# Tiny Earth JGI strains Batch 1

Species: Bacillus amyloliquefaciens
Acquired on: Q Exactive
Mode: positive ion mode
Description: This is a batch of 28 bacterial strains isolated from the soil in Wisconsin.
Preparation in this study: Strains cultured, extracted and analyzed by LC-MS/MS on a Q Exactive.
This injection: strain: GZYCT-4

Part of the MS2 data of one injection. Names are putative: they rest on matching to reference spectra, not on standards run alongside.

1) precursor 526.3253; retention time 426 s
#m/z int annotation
70.0660 100 C4H8N+
413.2408 43 C19H33N4O6+ (loss of C6H11NO)
183.1500 39 C10H19N2O+
211.1449 35 C11H19N2O2+
316.1875 23 C14H26N3O5+
86.0972 18 C5H12N+
526.3254 15 C25H44N5O7+ (precursor)
98.0607 10 C5H8NO+
126.0556 10 C6H8NO2+
217.1191 9 C9H17N2O4+
199.1080 9 C9H15N2O3+
171.1134 5 C8H15N2O2+
219.1347 4 C9H19N2O4+
314.1720 4 C14H24N3O5+
280.1665 2
308.1989 2
169.1336 2
296.1620 2
515.8841 2
195.1136 2
505.2397 2
333.8713 2
196.2050 2
86.8692 2
87.0315 2
94.0241 2
74.0610 2
84.0820 2
What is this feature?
Ion C25H44N5O7+, likely [M+H]+ of C25H43N5O7; structure open. Likely class: Polypeptides.
Ranked candidates for C25H43N5O7 [M+H]+: CCC(C)C(N)C(=O)N1CCCC1C(=O)N1CCCC1C(=O)NC(C(=O)NC(C(=O)O)C(C)C)C(C)O (in silico) (7%); CC(C)CC(N)C(=O)N1CCCC1C(=O)N1CCCC1C(=O)NC(C(=O)NC(C(=O)O)C(C)C)C(C)O (in silico) (5%); something else (88%)

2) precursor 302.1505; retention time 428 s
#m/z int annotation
159.0921 100 C10H11N2+ (loss of C6H9NO3)
285.1241 57 C16H17N2O3+ (loss of NH3)
70.0660 49 C4H8N+
170.0606 27 C11H8NO+ (loss of C5H12N2O2)
127.0871 21 C6H11N2O+ (loss of C10H9NO2)
132.0812 21 C9H10N+ (loss of C7H10N2O3)
114.0556 19 C5H8NO2+ (loss of C11H12N2O)
155.0820 19 C7H11N2O2+ (loss of C9H9NO)
116.0712 18 C5H10NO2+ (loss of C11H10N2O)
144.0813 17 C10H10N+ (loss of C6H10N2O3)
302.1497 15 C16H20N3O3+ (precursor)
130.0656 12 C9H8N+ (loss of C7H12N2O3)
284.1121 12
86.0972 6 C5H12N+
120.0814 6 C8H10N+ (loss of C8H10N2O3)
172.0759 5 C11H10NO+ (loss of C5H10N2O2)
145.0844 4
102.0918 4 C5H12NO+
257.1293 4 C15H17N2O2+ (loss of CH3NO)
171.0767 4
125.0716 4
84.0816 3
74.0246 2
188.0712 1
263.1397 1
160.0759 1
284.1395 1
129.1024 1
Identity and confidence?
trp-pro, NC(Cc1c[nH]c2ccccc12)C(=O)N1CCCC1C(=O)O or a close isomer (C16H19N3O3, [M+H]+). Likely class: Carboxylic acids and derivatives.
Ranked candidates for C16H19N3O3 [M+H]+: trp-pro, NC(Cc1c[nH]c2ccccc12)C(=O)N1CCCC1C(=O)O (48%); something else (52%)

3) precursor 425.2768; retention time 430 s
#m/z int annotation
70.0660 100 C4H8N+
211.1447 98 C11H19N2O2+
183.1497 58 C10H19N2O+
72.0816 57 C4H10N+
310.2132 46 C16H28N3O3+ (loss of C5H9NO2)
169.1341 44 C9H17N2O+
197.1291 43 C10H17N2O2+
425.2770 41 C21H37N4O5+ (precursor)
116.0712 29 C5H10NO2+
86.0972 26 C5H12N+
215.1396 23 C10H19N2O3+
312.1926 9 C15H26N3O4+ (loss of C6H11NO)
98.0607 6 C5H8NO+
126.0556 3
282.2181 2
197.0923 2
405.7424 2
199.9279 1
277.0471 1
265.1440 1
103.9948 1
71.0843 1
333.2159 1
108.9255 1
128.9041 1
55.0551 1
75.0412 1
79.9043 1
60.0064 1
Annotation?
Ion C21H37N4O5+, likely [M+H]+ of C21H36N4O5; structure open.
Ranked candidates for C21H36N4O5 [M+H]+: CC(C)CC(N)C(=O)N1CCCC1C(=O)NC(C(=O)N1CCCC1C(=O)O)C(C)C (in silico) (11%); CCC(C)C(N)C(=O)N1CCCC1C(=O)NC(C(=O)N1CCCC1C(=O)O)C(C)C (in silico) (3%); something else (86%)

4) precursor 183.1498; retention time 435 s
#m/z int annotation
138.1281 100 C9H16N+ (loss of CH3NO)
183.1497 73 C10H19N2O+ (precursor)
155.1183 55 C8H15N2O+ (loss of C2H4)
70.0660 38 C4H8N+ (loss of C6H11NO)
127.1235 30 C7H15N2+ (loss of C3H4O)
155.1546 24 C9H19N2+ (loss of CO)
86.0972 13 C5H12N+ (loss of C5H7NO)
127.0871 11 C6H11N2O+ (loss of C4H8)
136.9546 8
99.0561 6 C4H7N2O+ (loss of C6H12)
98.9760 5
98.0971 4 C6H12N+ (loss of C4H7NO)
100.9720 4
100.1128 4 C6H14N+ (loss of C4H5NO)
84.0896 4
105.0342 4
101.1161 4
154.9651 4
84.0815 2
69.0708 2
165.0200 2
83.0862 2
104.9638 2
110.0607 2
138.0917 2
87.0561 2
118.9829 2
106.9441 1
116.9865 1
72.0815 1
165.1028 1
95.0861 1
113.0718 1
97.0653 1
126.1283 1
118.9905 1
What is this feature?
Ion formula C10H19N2O+; adduct and structure open.

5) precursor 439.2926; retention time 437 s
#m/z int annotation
70.0660 100 C4H8N+
326.2083 70 C16H28N3O4+ (loss of C6H11NO)
229.1553 62 C11H21N2O3+
211.1448 48 C11H19N2O2+
183.1499 35 C10H19N2O+
86.0972 27 C5H12N+
439.2931 19 C22H39N4O5+ (precursor)
98.0608 11 C5H8NO+
126.0555 9 C6H8NO2+
195.1136 2
342.1431 2
308.1971 2
195.0743 2
324.2287 1
155.1542 1
Identity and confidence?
Ion C22H39N4O5+, likely [M+H]+ of C22H38N4O5; structure open. Likely class: Polypeptides.
Ranked candidates for C22H38N4O5 [M+H]+: CC(C)CC(N)C(=O)N1CCCC1C(=O)N1CCCC1C(=O)NC(CC(C)C)C(=O)O (4%); CCC(C)C(NC(=O)C1CCCN1C(=O)C1CCCN1C(=O)C(N)CC(C)C)C(=O)O (in silico) (4%); CCC(C)C(N)C(=O)N1CCCC1C(=O)N1CCCC1C(=O)NC(C(=O)O)C(C)CC (in silico) (3%); CCC(C)C(N)C(=O)N1CCCC1C(=O)N1CCCC1C(=O)NC(CC(C)C)C(=O)O (in silico) (3%); something else (86%)

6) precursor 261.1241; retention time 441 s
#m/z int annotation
261.1241 100 C14H17N2O3+ (precursor)
136.0762 80 C8H10NO+ tyrosine immonium
70.0660 73 C4H8N+ pyrrolinium (proline/pyrrolidine immonium)
107.0498 25 C7H7O+ hydroxybenzyl
155.0820 16 C7H11N2O2+ from *C1N=C(O)C2CCCN2C1=O
98.0607 15 C5H8NO+ (loss of C9H9NO2)
233.1290 7 C13H17N2O2+ (loss of CO)
154.0741 5
147.0445 5 C9H7O2+ (loss of C5H10N2O)
113.0715 3 C5H9N2O+ (loss of C9H8O2)
188.1078 3 C12H14NO+ (loss of C2H3NO2)
86.0971 3
119.0497 2 C8H7O+ (loss of C6H10N2O2)
120.0813 2
226.1158 2
Best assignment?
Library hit: cyclo(tyrosyl-prolyl); C14H16N2O3; [M+H]+; O=C1C(Cc2ccc(O)cc2)N=C(O)C2CCCN12. No standard was run, so an isomer is possible. Belongs to Organic acids and derivatives > Carboxylic acids and derivatives.

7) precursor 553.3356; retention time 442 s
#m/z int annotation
229.1553 100 C11H21N2O3+
70.0660 82 C4H8N+
553.3364 77 C26H45N6O7+ (precursor)
212.1037 45 C9H14N3O3+
325.1879 32 C15H25N4O4+
440.2517 25 C20H34N5O6+ (loss of C6H11NO)
87.0561 22 C3H7N2O+
211.1448 20 C11H19N2O2+
343.1982 17 C15H27N4O5+
309.1450 17 C15H21N2O5+
183.1498 17 C10H19N2O+
86.0972 12 C5H12N+
195.0771 9 C9H11N2O3+
326.1721 9 C15H24N3O5+
167.0822 8 C8H11N2O2+
184.1085 7 C8H14N3O2+
267.1346 7 C13H19N2O4+
326.2084 7 C16H28N3O4+
343.0973 6
244.1298 5 C10H18N3O4+
308.1611 5 C15H22N3O4+
307.1777 4 C15H23N4O3+
239.1401 4
126.0555 4
301.0871 3
422.2397 3
98.0607 3
536.3096 3
125.0715 3
423.2253 2
147.0770 1
115.0872 1
264.1349 1
319.0966 1
200.1402 1
507.3304 1
Identity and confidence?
Ion C26H45N6O7+, likely [M+H]+ of C26H44N6O7; structure open.

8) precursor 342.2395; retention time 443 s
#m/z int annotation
229.1554 100 C11H21N2O3+ (loss of C6H11NO)
70.0660 87 C4H8N+
86.0972 21 C5H12N+
342.2396 17 C17H32N3O4+ (precursor)
328.1270 16
98.9761 14
183.1499 14 C10H19N2O+ (loss of C7H13NO3)
211.1447 13 C11H19N2O2+ (loss of C6H13NO2)
116.9864 5
310.1163 3
72.0817 3
98.0607 2 C5H8NO+
132.1023 2 C6H14NO2+
99.9795 2
244.1301 2
116.0712 2
134.9966 1
126.0553 1 C6H8NO2+
286.1168 1
What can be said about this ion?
diprotin A, C17H31N3O4, [M+H]+, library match (level 2). SMILES CCC(C)C(N)C(=O)N1CCCC1C(=O)NC(C(=O)O)C(C)CC A positional isomer or stereoisomer could give the same spectrum.

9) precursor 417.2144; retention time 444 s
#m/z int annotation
155.0819 100 C7H11N2O2+
127.0871 79 C6H11N2O+
70.0660 33 C4H8N+
120.0814 33 C8H10N+
302.1507 25 C16H20N3O3+ (loss of C5H9NO2)
116.0712 24 C5H10NO2+
274.1556 11 C15H20N3O2+ (loss of C6H9NO3)
263.1399 7 C14H19N2O3+ (loss of C7H10N2O2)
417.2141 4 C21H29N4O5+ (precursor)
217.1342 2
What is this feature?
Ion C21H29N4O5+, likely [M+H]+ of C21H28N4O5; structure open. Likely class: Polypeptides.
Ranked candidates for C21H28N4O5 [M+H]+: NCC(=O)N1CCCC1C(=O)NC(Cc1ccccc1)C(=O)N1CCCC1C(=O)O (in silico) (21%); something else (79%)

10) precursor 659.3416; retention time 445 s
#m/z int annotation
344.1825 100 C15H26N3O6+
70.0660 87 C4H8N+
227.1033 58 C10H15N2O4+
169.0977 44 C8H13N2O2+
141.1026 37 C7H13N2O+
199.1084 32 C9H15N2O3+
120.0813 32 C8H10N+
659.3422 28 C32H47N6O9+ (precursor)
229.1189 20 C10H17N2O4+
491.2514 16 C24H35N4O7+ (loss of C8H12N2O2)
316.1664 12 C17H22N3O3+
217.1341 11 C13H17N2O+
245.1292 11 C14H17N2O2+
326.1717 6 C15H24N3O5+
247.1292 6 C10H19N2O5+
298.1557 5 C17H20N3O2+
183.1133 4 C9H15N2O2+
245.1140 4
374.1720 4
270.1606 2
413.2199 2
102.0556 1
588.3030 1
542.2637 1
Which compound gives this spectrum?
Ion C32H47N6O9+, likely [M+H]+ of C32H46N6O9; structure open.
Ranked candidates for C32H46N6O9 [M+H]+: CC(N)C(=O)N1CCCC1C(=O)NC(Cc1ccccc1)C(=O)N1CCCC1C(=O)NC(CCC(=O)O)C(=O)NC(C(=O)O)C(C)C (in silico) (24%); something else (76%)

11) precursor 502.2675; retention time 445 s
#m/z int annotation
129.1027 100 C6H13N2O+
116.0712 80 C5H10NO2+
387.2036 62 C20H27N4O4+ (loss of C5H9NO2)
240.1348 62 C11H18N3O3+
120.0813 61 C8H10N+
222.1243 44 C11H16N3O2+
84.0815 44 C5H10N+
369.1930 44 C20H25N4O3+ (loss of C5H11NO3)
263.1396 33 C14H19N2O3+
70.0660 22 C4H8N+
359.2088 19 C19H27N4O3+ (loss of C6H9NO3)
304.1663 19 C16H22N3O3+ (loss of C9H14N2O3)
502.2680 15 C25H36N5O6+ (precursor)
231.1495 12 C14H19N2O+
241.1344 10 C15H17N2O+
139.0868 8 C7H11N2O+
186.1282 7 C13H16N+
258.1606 6 C15H20N3O+
86.0972 5 C5H12N+
194.1298 2
201.1393 2
195.1136 2
84.0451 2
132.0812 2
342.1815 2
202.1427 2
245.1974 1
295.0026 1
476.4739 1
163.0615 1
187.0958 1
155.2003 1
204.8334 1
109.9534 1
Annotation?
Ion C25H36N5O6+, likely [M+H]+ of C25H35N5O6; structure open.
Ranked candidates for C25H35N5O6 [M+H]+: NCCCCC(NC(=O)C1CCC(=O)N1)C(=O)NC(Cc1ccccc1)C(=O)N1CCCC1C(=O)O (in silico) (20%); something else (80%)

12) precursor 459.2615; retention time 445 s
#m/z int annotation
70.0660 100 C4H8N+
263.1398 49 C14H19N2O3+ (loss of C10H16N2O2)
360.1927 49 C19H26N3O4+ (loss of C5H9NO)
169.1341 37 C9H17N2O+
197.1291 36 C10H17N2O2+
72.0816 11 C4H10N+
126.0555 9 C6H8NO2+
459.2620 9 C24H35N4O5+ (precursor)
98.0607 9 C5H8NO+
195.1136 2
294.1815 2
166.0868 1
167.1184 1
What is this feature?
Ion C24H35N4O5+, likely [M+H]+ of C24H34N4O5; structure open. Likely class: Polypeptides.
Ranked candidates for C24H34N4O5 [M+H]+: CC(C)C(N)C(=O)N1CCCC1C(=O)N1CCCC1C(=O)NC(Cc1ccccc1)C(=O)O (in silico) (22%); something else (78%)
